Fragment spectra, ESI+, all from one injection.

{"title": "F1", "selected_ion_mz": 397.3809, "charge": "1+", "mz_values": [69.0702, 71.0857, 81.0702, 83.0858, 95.0855, 97.1012, 107.0857, 109.1011, 121.1011, 123.1167, 133.1008, 135.1166, 137.1322, 149.1320, 175.1483, 189.1633, 203.1795, 229.1945, 243.2103, 245.2260, 285.2553, 397.3807], "intensity_values": [10, 8, 22, 19, 43, 10, 10, 28, 22, 24, 10, 19, 29, 18, 19, 9, 19, 11, 24, 19, 9, 100], "label": ["C5H9+", "C5H11+", "C6H9+", "C6H11+", "C7H11+", "C7H13+", "C8H11+", "C8H13+", "C9H13+", "C9H15+", "C10H13+", "C10H15+", "C10H17+", "C11H17+", "C13H19+", "C14H21+", "C15H23+", "C17H25+", "C18H27+", "C18H29+", "", "C29H49+ (precursor)"]}
Result: The ion is C29H49+. Likely class: Steroids and steroid derivatives. Elutes at 18.0 min.

{"title": "F2", "selected_ion_mz": 227.1994, "charge": "1+", "mz_values": [57.0704, 69.0703, 71.0856, 81.0702, 83.0857, 85.0650, 95.0856, 97.1009, 99.0805, 107.0851, 109.1011, 113.9634, 121.1008, 123.1165, 135.1163, 139.1115, 149.1320, 151.1473, 153.1265, 167.1423, 186.1844, 191.1787], "intensity_values": [12, 55, 6, 23, 28, 26, 65, 13, 12, 28, 75, 21, 60, 44, 42, 12, 58, 100, 7, 7, 25, 61], "label": ["C4H9+", "C5H9+", "C5H11+", "C6H9+", "C6H11+", "C5H9O+", "C7H11+", "C7H13+", "C6H11O+", "C8H11+", "C8H13+", "", "C9H13+", "C9H15+", "", "C9H15O+", "C11H17+", "C11H19+", "C10H17O+", "C11H19O+", "", "C14H23+"]}
Result: Ion C14H27O2+, likely [M+H]+ of C14H26O2; structure open. Elutes at 18.0 min.

{"title": "F3", "selected_ion_mz": 480.3059, "charge": "1+", "mz_values": [62.0606, 109.1008, 131.0341, 155.0093, 256.0695, 308.2927, 339.2877, 438.3485], "intensity_values": [14, 3, 3, 6, 3, 6, 100, 3], "label": ["C2H8NO+", "", "", "C3H8O5P+", "", "", "C21H39O3+", ""]}
Result: [M+H]+ of LPE 18:1, C23H46NO7P (rule-based lipid annotation). The chain is known only by its carbons and double bonds. Elutes at 20.0 min.

{"title": "F4", "selected_ion_mz": 483.3327, "charge": "1+", "mz_values": [55.0548, 57.0704, 71.0859, 77.0058, 89.0598, 93.0005, 101.0961, 121.0314, 145.1216, 165.0573, 183.0678, 209.0832, 227.0937, 271.1191, 277.1819, 315.1461, 321.2082, 339.2188, 371.2076, 383.2442, 427.2702, 483.3335], "intensity_values": [7, 44, 52, 7, 60, 39, 11, 47, 11, 66, 21, 11, 26, 14, 100, 12, 14, 10, 10, 7, 14, 15], "label": ["C4H7+", "C4H9+", "C5H11+", "C2H5OS+", "", "C2H5O2S+", "C6H13O+", "C4H9O2S+", "C8H17O2+", "C6H13O3S+", "C6H15O4S+", "C8H17O4S+", "C8H19O5S+", "", "C14H29O3S+", "C12H27O7S+", "C16H33O4S+", "C16H35O5S+", "C16H35O7S+", "C18H39O6S+", "C20H43O7S+", "C24H51O7S+ (precursor)"]}
Result: The ion is C24H51O7S+. This ion alone may not settle the call. Elutes at 19.6 min.

{"title": "F5", "selected_ion_mz": 422.2361, "charge": "1+", "mz_values": [60.0450, 66.9771, 102.0549, 109.1008, 158.0444, 175.1480, 184.1695, 198.1848, 210.1845, 218.0657, 228.1949, 246.2055, 246.2292, 252.1944, 270.2049, 288.2174, 311.2075, 368.2056, 377.2592, 386.2154, 404.2262, 422.2372], "intensity_values": [52, 12, 9, 5, 9, 5, 11, 5, 21, 5, 100, 96, 5, 9, 34, 19, 36, 9, 21, 18, 34, 56], "label": ["C2H6NO+", "", "C4H8NO2+", "C8H13+", "C6H8NO4+", "C13H19+", "C11H22NO+", "C12H24NO+", "C13H24NO+", "C8H12NO6+", "C13H26NO2+", "C13H28NO3+", "", "C15H26NO2+", "C15H28NO3+", "C15H30NO4+", "C17H29NO4+•", "C19H30NO6+", "", "C19H32NO7+", "C19H34NO8+", "C19H36NO9+ (precursor)"]}
Result: Best ion formula, uncertain: C19H36NO9+. Elutes at 18.2 min.

{"title": "F6", "selected_ion_mz": 304.2982, "charge": "1+", "mz_values": [67.8991, 67.9127, 74.9028, 84.9087, 91.0543, 144.8801, 212.2368, 226.8923, 304.2987], "intensity_values": [2, 2, 2, 2, 15, 2, 19, 3, 100], "label": ["", "", "", "", "C7H7+", "", "C14H30N+", "", "C21H38N+ (precursor)"]}
Result: The ion is C21H38N+. Likely class: Benzene and substituted derivatives. Elutes at 19.6 min.

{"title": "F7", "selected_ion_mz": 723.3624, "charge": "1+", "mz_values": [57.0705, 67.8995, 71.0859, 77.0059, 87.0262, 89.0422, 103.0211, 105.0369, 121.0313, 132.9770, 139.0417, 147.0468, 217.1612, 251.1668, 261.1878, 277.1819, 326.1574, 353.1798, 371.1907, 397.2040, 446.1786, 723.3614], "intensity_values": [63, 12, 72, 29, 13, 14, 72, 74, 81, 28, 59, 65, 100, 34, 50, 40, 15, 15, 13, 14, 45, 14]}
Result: Unassigned. Elutes at 18.0 min.

{"title": "F8", "selected_ion_mz": 243.1940, "charge": "1+", "mz_values": [55.0547, 57.0707, 66.9297, 66.9335, 67.0546, 69.0704, 81.0702, 83.0857, 95.0856, 97.1013, 109.1011, 121.1015, 123.1165, 125.0957, 147.1157, 149.1327, 179.1791, 189.1630, 197.1884, 202.1070, 220.1180, 243.1946], "intensity_values": [9, 6, 25, 11, 8, 7, 55, 74, 100, 57, 80, 12, 49, 6, 7, 6, 40, 25, 12, 42, 8, 43], "label": ["C4H7+", "C4H9+", "", "", "C5H7+", "C5H9+", "C6H9+", "C6H11+", "C7H11+", "C7H13+", "C8H13+", "C9H13+", "C9H15+", "C8H13O+", "C11H15+", "C11H17+", "C13H23+", "C14H21+", "", "", "", "C14H27O3+ (precursor)"]}
Result: The ion is C14H27O3+. Elutes at 17.8 min.

{"title": "F9", "selected_ion_mz": 202.1078, "charge": "1+", "mz_values": [120.0552, 122.9691, 127.9333, 128.9505, 130.0076, 146.9604, 148.0178, 158.9606, 161.0816, 166.8154, 179.0922, 202.1076], "intensity_values": [3, 3, 2, 10, 3, 3, 3, 4, 100, 2, 22, 22], "label": ["", "", "", "", "", "", "", "", "C8H9N4+", "", "", "C10H12N5+ (precursor)"]}
Result: The ion is C10H12N5+. Elutes at 19.3 min.

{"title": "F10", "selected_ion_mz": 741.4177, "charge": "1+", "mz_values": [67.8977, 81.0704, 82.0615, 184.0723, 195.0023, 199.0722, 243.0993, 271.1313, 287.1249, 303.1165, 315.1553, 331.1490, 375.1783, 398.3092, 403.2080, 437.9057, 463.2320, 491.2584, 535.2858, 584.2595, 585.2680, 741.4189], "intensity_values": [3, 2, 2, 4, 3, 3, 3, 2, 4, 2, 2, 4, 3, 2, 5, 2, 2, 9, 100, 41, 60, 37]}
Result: Not annotated. Elutes at 18.9 min.

{"title": "F11", "selected_ion_mz": 647.4326, "charge": "1+", "mz_values": [57.0704, 59.0794, 60.9500, 73.0652, 87.0442, 89.0599, 121.0647, 130.0859, 131.0698, 133.0854, 147.0700, 147.0797, 149.0953, 163.1111, 165.0910, 177.1111, 184.0724, 193.1213, 209.1175, 233.1892, 277.2145], "intensity_values": [52, 1, 1, 1, 22, 100, 20, 3, 2, 52, 1, 10, 7, 2, 10, 8, 2, 1, 2, 38, 32], "label": ["C4H9+", "", "", "", "C4H7O2+", "C4H9O2+", "C8H9O+", "", "", "C6H13O3+", "", "C10H11O+", "C10H13O+", "", "C10H13O2+", "C8H17O4+", "", "", "", "C16H25O+", ""]}
Result: The ion is C34H63O11+. Likely class: Benzene and substituted derivatives. Elutes at 20.0 min.

{"title": "F12", "selected_ion_mz": 648.4673, "charge": "1+", "mz_values": [57.0704, 58.0738, 87.0442, 89.0598, 90.0633, 121.0646, 131.0701, 133.0854, 147.0799, 149.0957, 163.1114, 165.0904, 177.1114, 184.0727, 191.1062, 209.1168, 233.1890, 234.1922, 259.2041, 275.2352, 277.2149, 278.2180], "intensity_values": [43, 2, 18, 100, 3, 19, 4, 65, 11, 4, 2, 16, 13, 6, 4, 5, 28, 6, 3, 2, 37, 5], "label": ["C4H9+", "", "C4H7O2+", "", "", "C8H9O+", "", "", "C10H11O+", "", "", "C10H13O2+", "", "", "", "C12H17O3+", "C16H25O+", "", "", "", "C18H29O2+", ""]}
Result: Ion C34H66NO10+, likely [M+NH4]+ of C34H62O10; structure open. Likely class: Benzene and substituted derivatives. Elutes at 20.1 min.
Ranked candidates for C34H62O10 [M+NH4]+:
- CCOCCOCCOCCOCCOCCOCCOCCOCCOCCOc1ccc(C(C)(C)CC(C)(C)C)cc1 (in silico), p=0.19
- none of these, p=0.81

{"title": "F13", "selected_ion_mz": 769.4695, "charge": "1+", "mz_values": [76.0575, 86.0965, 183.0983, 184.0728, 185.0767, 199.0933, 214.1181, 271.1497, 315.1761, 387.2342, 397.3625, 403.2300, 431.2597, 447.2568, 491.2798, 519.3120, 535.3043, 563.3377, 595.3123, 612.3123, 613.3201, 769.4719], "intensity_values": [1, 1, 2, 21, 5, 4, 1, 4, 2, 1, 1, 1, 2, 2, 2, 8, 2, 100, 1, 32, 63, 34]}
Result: No confident match or formula. Elutes at 18.7 min.

{"title": "F14", "selected_ion_mz": 639.5275, "charge": "1+", "mz_values": [70.0655, 81.9338, 115.0294, 115.0864, 116.0704, 133.0969, 141.0652, 145.0607, 152.8459, 159.0758, 177.2072, 237.2208, 318.3939, 333.2885, 351.2982, 352.2826, 363.3011, 369.3101], "intensity_values": [20, 1, 1, 100, 9, 3, 2, 2, 1, 2, 1, 2, 1, 5, 16, 11, 2, 2], "label": ["C4H8N+", "", "", "C5H11N2O+", "C5H10NO2+", "", "", "", "", "", "", "", "", "C21H37N2O+", "", "C21H38NO3+", "", ""]}
Result: Ion C37H71N2O6+, likely [M+H]+ of C37H70N2O6; structure open. Likely class: Carboxylic acids and derivatives. Elutes at 19.0 min.

{"title": "F15", "selected_ion_mz": 627.5269, "charge": "1+", "mz_values": [54.9818, 67.8898, 70.0655, 109.1007, 115.0864, 116.0705, 133.0969, 159.0756, 333.2889, 351.2987, 352.2819, 366.2995, 369.3110, 527.3611], "intensity_values": [2, 2, 23, 2, 100, 11, 3, 2, 5, 21, 12, 2, 8, 3], "label": ["", "", "C4H8N+", "", "C5H11N2O+", "C5H10NO2+", "", "", "C21H37N2O+", "C21H39N2O2+", "", "", "C21H41N2O3+", ""]}
Result: Ion C36H71N2O6+, likely [M+H]+ of C36H70N2O6; structure open. Likely class: Carboxylic acids and derivatives. Elutes at 19.7 min.

{"title": "F16", "selected_ion_mz": 288.2509, "charge": "1+", "mz_values": [57.0705, 70.0654, 88.0759, 106.0862, 135.0799, 156.0431, 160.0459, 169.0509, 178.0569, 227.0817, 227.1997, 236.0876, 270.2416, 288.2527], "intensity_values": [1, 7, 59, 100, 4, 1, 2, 9, 2, 2, 26, 4, 5, 8], "label": ["", "C4H8N+", "C4H10NO+", "C4H12NO2+", "", "", "", "", "", "", "C14H27O2+", "", "C16H32NO2+", "C16H34NO3+ (precursor)"]}
Result: [M+H]+, C16H33NO3, CCCCCCCCCCCC(=O)N(CCO)CCO, Lauryl diethanolamide [level 2] Branching and double-bond position are not determined by this spectrum. Class: Lipids and lipid-like molecules / Fatty Acyls. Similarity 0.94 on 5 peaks. Elutes at 17.8 min.

{"title": "F17", "selected_ion_mz": 397.3809, "charge": "1+", "mz_values": [57.0705, 69.0701, 71.0858, 79.0015, 81.0700, 83.0858, 89.0598, 95.0851, 109.1009, 111.1165, 119.0853, 123.1164, 135.1165, 137.1320, 147.1161, 175.1469, 189.1631, 203.1776, 243.2108, 245.2255, 259.2410, 397.3812], "intensity_values": [35, 24, 41, 9, 23, 19, 20, 32, 26, 8, 9, 30, 35, 34, 10, 11, 18, 17, 35, 9, 9, 100], "label": ["C4H9+", "C5H9+", "C5H11+", "", "C6H9+", "C6H11+", "", "C7H11+", "C8H13+", "C8H15+", "C9H11+", "C9H15+", "C10H15+", "C10H17+", "C11H15+", "C13H19+", "C14H21+", "", "C18H27+", "C18H29+", "C19H31+", "C29H49+ (precursor)"]}
Result: The ion is C29H49+. Elutes at 18.3 min.
Ranked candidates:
- 4,4-dimethylcholest-8(14)-en-3beta-ol, CC(C)CCCC(C)C1CCC2=C3CCC4C(C)(C)C(O)CCC4(C)C3CCC21C as [M+H-H2O]+, p=0.12
- CC(C)CCCC(C)C1CCC2C3CC=C4C(C)(C)CCCC4(C)C3CC(O)C12C as [M+H-H2O]+, p=0.06
- C=C1C(C)CC(=CC=C2CCCC3(C)C2CCC3C(C)CCCC(C)C)CC1C as [M+H]+, p=0.04
- CC(C)CCCC(C)C1CCC2C3C(O)C=C4C(C)(C)CCCC4(C)C3CCC12C as [M+H-H2O]+, p=0.03
- none of these, p=0.75

{"title": "F18", "selected_ion_mz": 676.4868, "charge": "1+", "mz_values": [57.0704, 67.0546, 67.9004, 69.0702, 71.0857, 74.0966, 81.0700, 83.0857, 85.1013, 95.0856, 97.1013, 109.1010, 111.1165, 121.1008, 123.1170, 135.1162, 149.1329, 184.0730, 237.2191, 521.4556, 535.4699, 630.4290], "intensity_values": [21, 7, 7, 24, 17, 7, 19, 23, 7, 30, 15, 16, 7, 6, 8, 8, 7, 30, 7, 15, 100, 21], "label": ["C4H9+", "C5H7+", "", "C5H9+", "C5H11+", "C4H12N+", "C6H9+", "C6H11+", "C6H13+", "C7H11+", "C7H13+", "C8H13+", "C8H15+", "C9H13+", "C9H15+", "C10H15+", "C11H17+", "C5H15NO4P+", "", "C33H61O4+", "C34H63O4+", ""]}
Result: The ion is C36H71NO8P+. Likely class: Glycerophospholipids. Elutes at 17.9 min.

{"title": "F19", "selected_ion_mz": 796.5363, "charge": "1+", "mz_values": [57.0704, 73.0651, 87.0443, 89.0599, 117.0905, 121.0646, 131.0701, 133.0854, 147.0803, 149.0954, 163.1117, 165.0907, 167.1058, 177.1119, 184.0729, 191.1056, 209.1170, 233.1893, 277.2150, 277.2427, 283.3384, 516.0296], "intensity_values": [44, 2, 28, 100, 2, 13, 3, 51, 11, 3, 2, 10, 2, 9, 8, 2, 2, 33, 35, 2, 2, 2], "label": ["C4H9+", "", "C4H7O2+", "C4H9O2+", "", "C8H9O+", "", "C6H13O3+", "C10H11O+", "", "", "C10H13O2+", "", "C8H17O4+", "", "", "", "C16H25O+", "C18H29O2+", "", "", ""]}
Result: Ion C40H78NO14+, likely [M+NH4]+ of C40H74O14; structure open. Likely class: Benzene and substituted derivatives. Elutes at 19.7 min.
Ranked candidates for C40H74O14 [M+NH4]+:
- Triton X-100.13, CC(C)(C)CC(C)(C)c1ccc(OCCOCCOCCOCCOCCOCCOCCOCCOCCOCCOCCOCCOCCO)cc1, p=0.48
- CCCCCCCCc1ccc(OCCOCCOCCOCCOCCOCCOCCOCCOCCOCCOCCOCCOCCO)cc1, p=0.15
- none of these, p=0.37

{"title": "F20", "selected_ion_mz": 202.1079, "charge": "1+", "mz_values": [67.8931, 79.0295, 87.9345, 120.0557, 128.9505, 146.9605, 149.0838, 158.9629, 161.0816, 178.9573, 179.0919, 202.1079], "intensity_values": [2, 1, 1, 2, 4, 1, 1, 1, 100, 1, 22, 18], "label": ["", "", "", "", "", "", "", "", "C8H9N4+", "", "", "C10H12N5+ (precursor)"]}
Result: The ion is C10H12N5+. Elutes at 19.9 min.

{"title": "F21", "selected_ion_mz": 342.3345, "charge": "1+", "mz_values": [56.0502, 57.0704, 58.0656, 60.0449, 67.0546, 69.0701, 81.0701, 83.0856, 95.0857, 97.1015, 102.0550, 107.0856, 109.1013, 111.1166, 121.1008, 123.1163, 131.8530, 185.7747, 294.3140, 306.3133, 324.3246, 342.3315], "intensity_values": [3, 4, 3, 74, 4, 11, 10, 5, 10, 4, 4, 4, 4, 4, 4, 3, 2, 2, 4, 15, 100, 3], "label": ["", "", "", "C2H6NO+", "", "C5H9+", "C6H9+", "C6H11+", "C7H11+", "", "", "", "", "", "", "", "", "", "C20H40N+", "", "C21H42NO+", ""]}
Result: Ion C21H44NO2+, likely [M+H]+ of C21H43NO2; structure open. Elutes at 20.0 min.

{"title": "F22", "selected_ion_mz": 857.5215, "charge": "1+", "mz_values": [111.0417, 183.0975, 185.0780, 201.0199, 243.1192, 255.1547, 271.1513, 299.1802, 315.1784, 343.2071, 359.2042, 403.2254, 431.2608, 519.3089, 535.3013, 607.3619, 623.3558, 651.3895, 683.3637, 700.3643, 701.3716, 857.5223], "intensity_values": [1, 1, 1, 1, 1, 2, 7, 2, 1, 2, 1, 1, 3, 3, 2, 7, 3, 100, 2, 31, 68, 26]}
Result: Not annotated. Elutes at 18.5 min.

{"title": "F23", "selected_ion_mz": 310.2571, "charge": "1+", "mz_values": [57.0704, 59.0497, 67.8988, 67.9020, 87.0442, 101.0959, 103.0753, 119.0699, 131.1063, 149.0228, 153.1857], "intensity_values": [3, 35, 2, 2, 9, 3, 100, 3, 14, 4, 2], "label": ["", "C3H7O+", "", "", "C4H7O2+", "", "C5H11O2+", "", "C7H15O2+", "", ""]}
Result: Ion C15H36NO5+, likely [M+NH4]+ of C15H32O5; structure open. Likely class: Organooxygen compounds. Elutes at 18.6 min.
Ranked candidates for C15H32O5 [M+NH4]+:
- CCCCOCCOCCOCOCCOCCCC (in silico), p=0.19
- none of these, p=0.81

{"title": "F24", "selected_ion_mz": 392.2523, "charge": "1+", "mz_values": [57.0704, 67.8990, 103.9553, 149.0229, 150.0266, 176.8391, 207.1115, 224.1390, 290.1853, 291.1702, 308.1953, 325.0460, 374.2418, 392.2522], "intensity_values": [45, 2, 1, 5, 2, 1, 13, 5, 2, 2, 100, 1, 43, 6], "label": ["C4H9+", "", "", "C8H5O3+", "", "", "C11H15N2O2+", "C11H18N3O2+", "", "", "C16H26N3O3+", "", "C21H32N3O3+", "C21H34N3O4+ (precursor)"]}
Result: Best ion formula, uncertain: C21H34N3O4+. Elutes at 18.9 min.

{"title": "F25", "selected_ion_mz": 518.3661, "charge": "1+", "mz_values": [60.0449, 83.0857, 85.0285, 95.0856, 97.1013, 102.0550, 141.0176, 158.0444, 176.0547, 218.0651, 280.2996, 294.3128, 306.3148, 324.3248, 342.3351, 348.3239, 366.3354, 384.3467, 407.3389, 482.3459, 500.3572, 518.3670], "intensity_values": [61, 3, 4, 8, 2, 13, 6, 3, 5, 3, 6, 3, 9, 100, 37, 8, 26, 11, 22, 13, 20, 19], "label": ["C2H6NO+", "", "", "C7H11+", "", "C4H8NO2+", "C6H5O4+", "", "C6H10NO5+", "", "C19H38N+", "", "C21H40N+", "C21H42NO+", "C21H44NO2+", "", "C23H44NO2+", "C23H46NO3+", "C25H45NO3+•", "C27H48NO6+", "C27H50NO7+", "C27H52NO8+ (precursor)"]}
Result: Best ion formula, uncertain: C27H52NO8+. Elutes at 18.2 min.

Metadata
Organism or sample type: Erythrobacter vulgaris
Mass spectrometer: Q Exactive Plus
Preparation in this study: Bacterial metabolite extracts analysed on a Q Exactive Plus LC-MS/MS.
Setting: Wadden Sea isolate
Material: bacterial metabolite extract
Data set: microbeMASST submission MPI Bremen
